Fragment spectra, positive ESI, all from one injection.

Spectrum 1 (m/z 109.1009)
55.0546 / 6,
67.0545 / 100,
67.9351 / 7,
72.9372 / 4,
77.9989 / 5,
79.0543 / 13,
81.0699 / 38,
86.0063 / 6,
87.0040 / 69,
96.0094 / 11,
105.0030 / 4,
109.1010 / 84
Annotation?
Ion formula C8H13+; adduct and structure open. RT 4.4 min.
Chance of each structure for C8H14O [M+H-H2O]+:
bicyclo[4.2.0]octan-1-ol, OC12CCCCC1CC2 0.05
none of these 0.95
Assigned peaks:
109.1010: C8H13+ precursor
81.0699: C6H9+
79.0543: C6H7+
67.0545: C5H7+
55.0546: C4H7+

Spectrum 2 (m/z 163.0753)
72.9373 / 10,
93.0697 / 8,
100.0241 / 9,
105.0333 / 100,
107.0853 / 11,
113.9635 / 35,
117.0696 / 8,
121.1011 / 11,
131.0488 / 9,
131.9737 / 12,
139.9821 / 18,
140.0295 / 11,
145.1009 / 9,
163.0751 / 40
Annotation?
Ion formula C10H11O2+; adduct and structure open. RT 4.3 min.
Chance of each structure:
3-hydroxypropyl benzoate, O=C(OCCCO)c1ccccc1 as [M+H-H2O]+ 0.05
Benzoylacetone, CC(=O)CC(=O)c1ccccc1 as [M+H]+ 0.05
Allyl benzoate, C=CCOC(=O)c1ccccc1 as [M+H]+ 0.04
none of these 0.86
Assigned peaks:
163.0751: C10H11O2+ precursor
131.0488: C9H7O+
117.0696: C9H9+
107.0853: C8H11+
105.0333: C7H5O+
93.0697: C7H9+

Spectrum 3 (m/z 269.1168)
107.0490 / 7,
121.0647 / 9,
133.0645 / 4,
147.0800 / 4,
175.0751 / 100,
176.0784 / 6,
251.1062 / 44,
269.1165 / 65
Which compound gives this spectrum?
Ion formula C17H17O3+; adduct and structure open. RT 4.1 min.
Assigned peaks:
269.1165: C17H17O3+ precursor
251.1062: C17H15O2+
175.0751: C11H11O2+
147.0800: C10H11O+
121.0647: C8H9O+
107.0490: C7H7O+

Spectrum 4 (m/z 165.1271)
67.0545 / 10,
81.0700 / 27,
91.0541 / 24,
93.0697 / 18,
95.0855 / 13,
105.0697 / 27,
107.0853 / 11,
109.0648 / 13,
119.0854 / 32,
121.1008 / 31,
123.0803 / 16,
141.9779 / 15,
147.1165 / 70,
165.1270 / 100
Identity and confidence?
Ion formula C11H17O+; adduct and structure open. Class: Organooxygen compounds. RT 4.0 min.
Assigned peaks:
165.1270: C11H17O+ precursor
147.1165: C11H15+
123.0803: C8H11O+
121.1008: C9H13+
119.0854: C9H11+
109.0648: C7H9O+
107.0853: C8H11+
105.0697: C8H9+
95.0855: C7H11+
93.0697: C7H9+
91.0541: C7H7+
81.0700: C6H9+
67.0545: C5H7+

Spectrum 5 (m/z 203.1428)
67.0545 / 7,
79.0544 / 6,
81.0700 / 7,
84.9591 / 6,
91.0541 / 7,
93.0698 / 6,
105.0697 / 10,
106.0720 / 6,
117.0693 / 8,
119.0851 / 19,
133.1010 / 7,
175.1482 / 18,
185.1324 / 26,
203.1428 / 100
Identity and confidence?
Ion formula C14H19O+; adduct and structure open. RT 3.8 min.
Assigned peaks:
203.1428: C14H19O+ precursor
185.1324: C14H17+
175.1482: C13H19+
133.1010: C10H13+
119.0851: C9H11+
117.0693: C9H9+
105.0697: C8H9+
93.0698: C7H9+
91.0541: C7H7+
81.0700: C6H9+
79.0544: C6H7+
67.0545: C5H7+

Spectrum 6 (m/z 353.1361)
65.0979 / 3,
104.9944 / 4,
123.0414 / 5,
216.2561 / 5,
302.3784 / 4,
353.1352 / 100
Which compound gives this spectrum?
Unknown. RT 3.8 min.

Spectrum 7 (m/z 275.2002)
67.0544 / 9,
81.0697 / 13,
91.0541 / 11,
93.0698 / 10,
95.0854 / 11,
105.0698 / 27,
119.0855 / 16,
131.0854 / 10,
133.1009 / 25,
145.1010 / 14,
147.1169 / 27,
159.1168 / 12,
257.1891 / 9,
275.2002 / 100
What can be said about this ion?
Ion formula C18H27O2+; adduct and structure open. Class: Fatty Acyls. RT 3.9 min.
Assigned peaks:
275.2002: C18H27O2+ precursor
257.1891: C18H25O+
159.1168: C12H15+
147.1169: C11H15+
145.1010: C11H13+
133.1009: C10H13+
131.0854: C10H11+
119.0855: C9H11+
105.0698: C8H9+
95.0854: C7H11+
93.0698: C7H9+
91.0541: C7H7+
81.0697: C6H9+
67.0544: C5H7+

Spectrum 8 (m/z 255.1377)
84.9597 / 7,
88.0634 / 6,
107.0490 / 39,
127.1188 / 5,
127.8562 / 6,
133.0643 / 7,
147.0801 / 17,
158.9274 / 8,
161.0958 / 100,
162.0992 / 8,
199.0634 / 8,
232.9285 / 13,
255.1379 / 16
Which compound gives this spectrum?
Ion formula C17H19O2+; adduct and structure open. RT 4.1 min.
Chance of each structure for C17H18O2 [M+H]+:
4-[1-(4-hydroxyphenyl)cyclopentyl]phenol, Oc1ccc(C2(c3ccc(O)cc3)CCCC2)cc1 0.14
none of these 0.86
Assigned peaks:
255.1379: C17H19O2+ precursor
161.0958: C11H13O+
147.0801: C10H11O+
133.0643: C9H9O+
107.0490: C7H7O+

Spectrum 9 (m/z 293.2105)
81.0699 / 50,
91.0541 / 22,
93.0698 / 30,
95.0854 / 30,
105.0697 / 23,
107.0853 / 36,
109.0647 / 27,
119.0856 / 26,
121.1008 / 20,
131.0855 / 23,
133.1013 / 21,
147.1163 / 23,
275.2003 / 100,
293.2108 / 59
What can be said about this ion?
Ion formula C18H29O3+; adduct and structure open. RT 4.2 min.
Assigned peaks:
293.2108: C18H29O3+ precursor
275.2003: C18H27O2+
147.1163: C11H15+
133.1013: C10H13+
131.0855: C10H11+
121.1008: C9H13+
119.0856: C9H11+
109.0647: C7H9O+
107.0853: C8H11+
105.0697: C8H9+
95.0854: C7H11+
93.0698: C7H9+
91.0541: C7H7+
81.0699: C6H9+

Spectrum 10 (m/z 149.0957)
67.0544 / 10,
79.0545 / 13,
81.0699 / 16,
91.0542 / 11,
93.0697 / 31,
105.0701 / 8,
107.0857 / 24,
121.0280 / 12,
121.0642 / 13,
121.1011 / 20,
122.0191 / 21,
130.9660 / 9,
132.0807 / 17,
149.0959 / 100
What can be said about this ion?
Ion formula C10H13O+; adduct and structure open. RT 3.7 min.
Assigned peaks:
149.0959: C10H13O+ precursor
121.1011: C9H13+
121.0642: C8H9O+
107.0857: C8H11+
105.0701: C8H9+
93.0697: C7H9+
91.0542: C7H7+
81.0699: C6H9+
79.0545: C6H7+
67.0544: C5H7+

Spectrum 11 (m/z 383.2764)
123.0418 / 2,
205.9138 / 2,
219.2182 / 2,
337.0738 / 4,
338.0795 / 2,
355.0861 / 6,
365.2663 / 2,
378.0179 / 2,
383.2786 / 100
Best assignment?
Unknown. RT 4.2 min.

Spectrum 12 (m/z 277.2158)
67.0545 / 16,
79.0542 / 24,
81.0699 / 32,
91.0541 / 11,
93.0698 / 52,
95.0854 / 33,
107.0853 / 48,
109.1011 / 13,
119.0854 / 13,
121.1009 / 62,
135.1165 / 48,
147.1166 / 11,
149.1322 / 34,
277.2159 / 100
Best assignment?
Ion formula C18H29O2+; adduct and structure open. RT 3.8 min.
Assigned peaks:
277.2159: C18H29O2+ precursor
149.1322: C11H17+
147.1166: C11H15+
135.1165: C10H15+
121.1009: C9H13+
119.0854: C9H11+
109.1011: C8H13+
107.0853: C8H11+
95.0854: C7H11+
93.0698: C7H9+
91.0541: C7H7+
81.0699: C6H9+
79.0542: C6H7+
67.0545: C5H7+

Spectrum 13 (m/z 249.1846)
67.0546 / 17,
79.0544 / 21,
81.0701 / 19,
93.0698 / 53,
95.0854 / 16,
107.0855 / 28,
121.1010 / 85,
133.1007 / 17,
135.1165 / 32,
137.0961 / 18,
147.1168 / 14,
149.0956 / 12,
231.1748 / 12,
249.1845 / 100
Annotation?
Ion formula C16H25O2+; adduct and structure open. RT 4.4 min.
Assigned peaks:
249.1845: C16H25O2+ precursor
231.1748: C16H23O+
149.0956: C10H13O+
147.1168: C11H15+
137.0961: C9H13O+
135.1165: C10H15+
133.1007: C10H13+
121.1010: C9H13+
107.0855: C8H11+
95.0854: C7H11+
93.0698: C7H9+
81.0701: C6H9+
79.0544: C6H7+
67.0546: C5H7+

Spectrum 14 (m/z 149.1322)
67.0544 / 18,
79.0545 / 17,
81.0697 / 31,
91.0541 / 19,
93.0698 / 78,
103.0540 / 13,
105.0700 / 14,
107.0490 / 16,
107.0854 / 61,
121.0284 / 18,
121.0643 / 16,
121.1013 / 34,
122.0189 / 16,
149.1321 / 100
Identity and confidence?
Ion formula C11H17+; adduct and structure open. RT 4.2 min.
Assigned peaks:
149.1321: C11H17+ precursor
121.1013: C9H13+
107.0854: C8H11+
105.0700: C8H9+
93.0698: C7H9+
91.0541: C7H7+
81.0697: C6H9+
79.0545: C6H7+
67.0544: C5H7+

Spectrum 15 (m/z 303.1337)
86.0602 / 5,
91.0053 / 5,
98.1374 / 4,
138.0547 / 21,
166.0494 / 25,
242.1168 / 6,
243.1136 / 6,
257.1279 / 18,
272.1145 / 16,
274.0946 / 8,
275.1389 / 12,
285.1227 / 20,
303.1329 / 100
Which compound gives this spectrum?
Likely formula C16H18N2O4 ([M+H]+, ion C16H19N2O4+). RT 3.7 min.
Assigned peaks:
303.1329: C16H19N2O4+ precursor
285.1227: C16H17N2O3+
275.1389: C15H19N2O3+
274.0946: C14H14N2O4+•
272.1145: C15H16N2O3+•
257.1279: C15H17N2O2+
242.1168: C15H16NO2+
166.0494: C8H8NO3+
138.0547: C7H8NO2+
86.0602: C4H8NO+

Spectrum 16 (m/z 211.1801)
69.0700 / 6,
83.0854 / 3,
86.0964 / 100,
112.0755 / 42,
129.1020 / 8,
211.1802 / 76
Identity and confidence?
Ion formula C12H23N2O+; adduct and structure open. RT 4.4 min.
Assigned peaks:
211.1802: C12H23N2O+ precursor
129.1020: C6H13N2O+
112.0755: C6H10NO+
86.0964: C5H12N+
69.0700: C5H9+

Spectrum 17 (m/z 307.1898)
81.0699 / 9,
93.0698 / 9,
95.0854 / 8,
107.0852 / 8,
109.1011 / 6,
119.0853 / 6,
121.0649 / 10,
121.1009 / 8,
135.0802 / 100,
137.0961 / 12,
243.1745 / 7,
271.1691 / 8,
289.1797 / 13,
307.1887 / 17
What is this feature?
Ion formula C18H27O4+; adduct and structure open. RT 4.2 min.
Assigned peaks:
307.1887: C18H27O4+ precursor
289.1797: C18H25O3+
271.1691: C18H23O2+
243.1745: C17H23O+
137.0961: C9H13O+
135.0802: C9H11O+
121.1009: C9H13+
121.0649: C8H9O+
119.0853: C9H11+
109.1011: C8H13+
107.0852: C8H11+
95.0854: C7H11+
93.0698: C7H9+
81.0699: C6H9+

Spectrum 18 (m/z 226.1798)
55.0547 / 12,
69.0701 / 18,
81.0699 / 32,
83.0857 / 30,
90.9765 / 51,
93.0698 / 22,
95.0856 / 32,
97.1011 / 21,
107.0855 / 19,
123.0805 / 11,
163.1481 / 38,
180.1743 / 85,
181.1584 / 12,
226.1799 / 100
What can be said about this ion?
Ion formula C13H24NO2+; adduct and structure open. RT 4.3 min.
Assigned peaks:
226.1799: C13H24NO2+ precursor
181.1584: C12H21O+
180.1743: C12H22N+
163.1481: C12H19+
123.0805: C8H11O+
107.0855: C8H11+
97.1011: C7H13+
95.0856: C7H11+
93.0698: C7H9+
83.0857: C6H11+
81.0699: C6H9+
69.0701: C5H9+
55.0547: C4H7+

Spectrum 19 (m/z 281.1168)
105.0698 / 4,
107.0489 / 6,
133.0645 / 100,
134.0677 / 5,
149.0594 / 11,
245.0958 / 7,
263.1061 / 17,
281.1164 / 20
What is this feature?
Ion formula C18H17O3+; adduct and structure open. Class: Furanoid lignans. RT 4.2 min.
Chance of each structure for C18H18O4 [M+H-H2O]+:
Enterolactone, O=C1OCC(Cc2cccc(O)c2)C1Cc1cccc(O)c1 0.30
none of these 0.70
Assigned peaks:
281.1164: C18H17O3+ precursor
263.1061: C18H15O2+
245.0958: C18H13O+
149.0594: C9H9O2+
133.0645: C9H9O+
107.0489: C7H7O+
105.0698: C8H9+

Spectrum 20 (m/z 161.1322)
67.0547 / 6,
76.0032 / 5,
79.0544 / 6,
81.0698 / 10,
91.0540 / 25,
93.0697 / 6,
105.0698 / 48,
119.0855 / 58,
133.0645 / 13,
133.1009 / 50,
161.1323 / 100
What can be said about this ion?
Ion formula C12H17+; adduct and structure open. RT 4.4 min.
Assigned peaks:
161.1323: C12H17+ precursor
133.1009: C10H13+
119.0855: C9H11+
105.0698: C8H9+
93.0697: C7H9+
91.0540: C7H7+
81.0698: C6H9+
79.0544: C6H7+
67.0547: C5H7+

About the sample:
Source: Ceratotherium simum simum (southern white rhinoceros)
Acquired on: Q Exactive
This injection: health: healthy; material: feces; latitude and longitude as deposited: 32.88 N, 117.23 W; setting: zoo; extract: methanol-water (1:1); method: C18 reverse phase, positive ESI, Q Exactive; sex: female
Project: SD Zoo - Rhino fecal samples 2019
Repository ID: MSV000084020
